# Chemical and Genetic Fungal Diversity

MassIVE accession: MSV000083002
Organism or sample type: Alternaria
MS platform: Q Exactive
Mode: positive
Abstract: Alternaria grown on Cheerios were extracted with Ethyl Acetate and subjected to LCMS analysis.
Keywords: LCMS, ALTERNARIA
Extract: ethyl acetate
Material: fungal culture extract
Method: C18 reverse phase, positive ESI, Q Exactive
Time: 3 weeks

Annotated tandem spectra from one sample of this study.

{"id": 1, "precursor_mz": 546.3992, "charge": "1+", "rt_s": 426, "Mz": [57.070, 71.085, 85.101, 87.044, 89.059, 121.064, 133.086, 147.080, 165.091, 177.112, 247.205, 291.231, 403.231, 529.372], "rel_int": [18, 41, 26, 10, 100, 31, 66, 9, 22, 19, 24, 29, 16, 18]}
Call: Ion formula C29H56NO8+; adduct and structure open. Likely class: Benzene and substituted derivatives.
Fragment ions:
- 57.070 C4H9+
- 71.085 C5H11+
- 85.101 C6H13+
- 87.044 C4H7O2+
- 121.064 C8H9O+
- 147.080 C10H11O+
- 165.091 C10H13O2+
- 247.205 C17H27O+
- 291.231 C19H31O2+
- 403.231 C20H35O8+
- 529.372 C29H53O8+

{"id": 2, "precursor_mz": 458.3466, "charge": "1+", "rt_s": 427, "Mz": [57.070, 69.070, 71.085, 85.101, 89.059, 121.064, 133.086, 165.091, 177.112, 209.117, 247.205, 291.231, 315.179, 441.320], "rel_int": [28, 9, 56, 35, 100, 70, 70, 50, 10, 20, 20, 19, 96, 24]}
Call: Ion formula C25H48NO6+; adduct and structure open. Likely class: Benzene and substituted derivatives.
Fragment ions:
- 57.070 C4H9+
- 69.070 C5H9+
- 71.085 C5H11+
- 85.101 C6H13+
- 121.064 C8H9O+
- 165.091 C10H13O2+
- 209.117 C12H17O3+
- 247.205 C17H27O+
- 315.179 C16H27O6+
- 441.320 C25H45O6+

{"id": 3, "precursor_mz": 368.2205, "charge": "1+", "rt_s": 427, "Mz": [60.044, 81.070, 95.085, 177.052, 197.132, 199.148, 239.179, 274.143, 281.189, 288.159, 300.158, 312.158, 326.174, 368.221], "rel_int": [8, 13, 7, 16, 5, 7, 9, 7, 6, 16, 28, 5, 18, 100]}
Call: Best ion formula, uncertain: C23H30NO3+.
Fragment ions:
- 60.044 C2H6NO+
- 81.070 C6H9+
- 95.085 C7H11+
- 197.132 C15H17+
- 199.148 C15H19+
- 239.179 C18H23+
- 274.143 C16H20NO3+
- 281.189 C20H25O+
- 288.159 C17H22NO3+
- 300.158 C18H22NO3+
- 312.158 C19H22NO3+
- 326.174 C20H24NO3+
- 368.221 C23H30NO3+ (precursor)

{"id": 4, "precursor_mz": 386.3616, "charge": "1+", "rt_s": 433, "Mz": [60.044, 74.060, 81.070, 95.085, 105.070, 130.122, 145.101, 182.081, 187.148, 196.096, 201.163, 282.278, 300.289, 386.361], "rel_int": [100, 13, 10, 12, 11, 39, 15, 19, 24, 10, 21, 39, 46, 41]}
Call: Ion formula C23H48NO3+; adduct and structure open.
Fragment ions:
- 60.044 C2H6NO+
- 74.060 C3H8NO+
- 81.070 C6H9+
- 95.085 C7H11+
- 105.070 C8H9+
- 130.122 C7H16NO+
- 145.101 C11H13+
- 187.148 C14H19+
- 201.163 C15H21+
- 282.278 C18H36NO+
- 300.289 C18H38NO2+
- 386.361 C23H48NO3+ (precursor)

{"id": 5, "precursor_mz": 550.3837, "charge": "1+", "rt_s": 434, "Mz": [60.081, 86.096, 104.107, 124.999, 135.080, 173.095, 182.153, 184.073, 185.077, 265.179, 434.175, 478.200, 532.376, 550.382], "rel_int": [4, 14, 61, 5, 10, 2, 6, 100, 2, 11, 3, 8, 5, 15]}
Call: LPC 20:1, C28H56NO7P, [M+H]+; lysophosphatidylcholine by its class-specific fragments. The chain is known only by its carbons and double bonds.
Fragment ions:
- 60.081 C3H10N+
- 86.096 C5H12N+
- 104.107 C5H14NO+
- 124.999 C2H6O4P+
- 135.080 C9H11O+
- 182.153 C11H20NO+
- 184.073 C5H15NO4P+
- 265.179 C16H25O3+
- 532.376 C28H55NO6P+
- 550.382 C28H57NO7P+ (precursor)

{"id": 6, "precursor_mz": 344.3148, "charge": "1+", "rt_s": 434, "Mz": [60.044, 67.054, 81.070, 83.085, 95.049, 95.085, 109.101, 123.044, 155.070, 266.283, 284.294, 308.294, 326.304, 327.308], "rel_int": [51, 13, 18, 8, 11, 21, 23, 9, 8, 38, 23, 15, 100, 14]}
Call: [M+H]+ of Cer 20:0;O2, C20H41NO3.
Fragment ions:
- 60.044 C2H6NO+
- 67.054 C5H7+
- 81.070 C6H9+
- 83.085 C6H11+
- 95.049 C6H7O+
- 95.085 C7H11+
- 109.101 C8H13+
- 266.283 C18H36N+
- 284.294 C18H38NO+
- 308.294 C20H38NO+
- 326.304 C20H40NO2+

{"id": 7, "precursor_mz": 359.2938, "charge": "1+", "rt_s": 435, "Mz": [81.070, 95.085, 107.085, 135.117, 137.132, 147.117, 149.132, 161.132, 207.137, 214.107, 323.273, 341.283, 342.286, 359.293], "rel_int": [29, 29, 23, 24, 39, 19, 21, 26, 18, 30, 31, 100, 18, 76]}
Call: Ion formula C24H39O2+; adduct and structure open.
Fragment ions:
- 81.070 C6H9+
- 95.085 C7H11+
- 107.085 C8H11+
- 135.117 C10H15+
- 137.132 C10H17+
- 147.117 C11H15+
- 149.132 C11H17+
- 161.132 C12H17+
- 207.137 C13H19O2+
- 323.273 C24H35+
- 341.283 C24H37O+
- 359.293 C24H39O2+ (precursor)

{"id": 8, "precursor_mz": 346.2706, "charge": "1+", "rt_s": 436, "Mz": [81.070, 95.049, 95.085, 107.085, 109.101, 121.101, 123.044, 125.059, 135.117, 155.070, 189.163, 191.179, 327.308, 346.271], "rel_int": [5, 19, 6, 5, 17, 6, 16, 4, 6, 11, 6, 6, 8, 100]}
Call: [M+Na]+ of NAE 18:2, C20H37NO2. Another ion of the same compound would help confirm this.
Fragment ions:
- 81.070 C6H9+
- 95.049 C6H7O+
- 95.085 C7H11+
- 107.085 C8H11+
- 109.101 C8H13+
- 123.044 C7H7O2+
- 125.059 C7H9O2+
- 135.117 C10H15+
- 189.163 C14H21+
- 191.179 C14H23+
- 346.271 C20H37NNaO2+ (precursor)
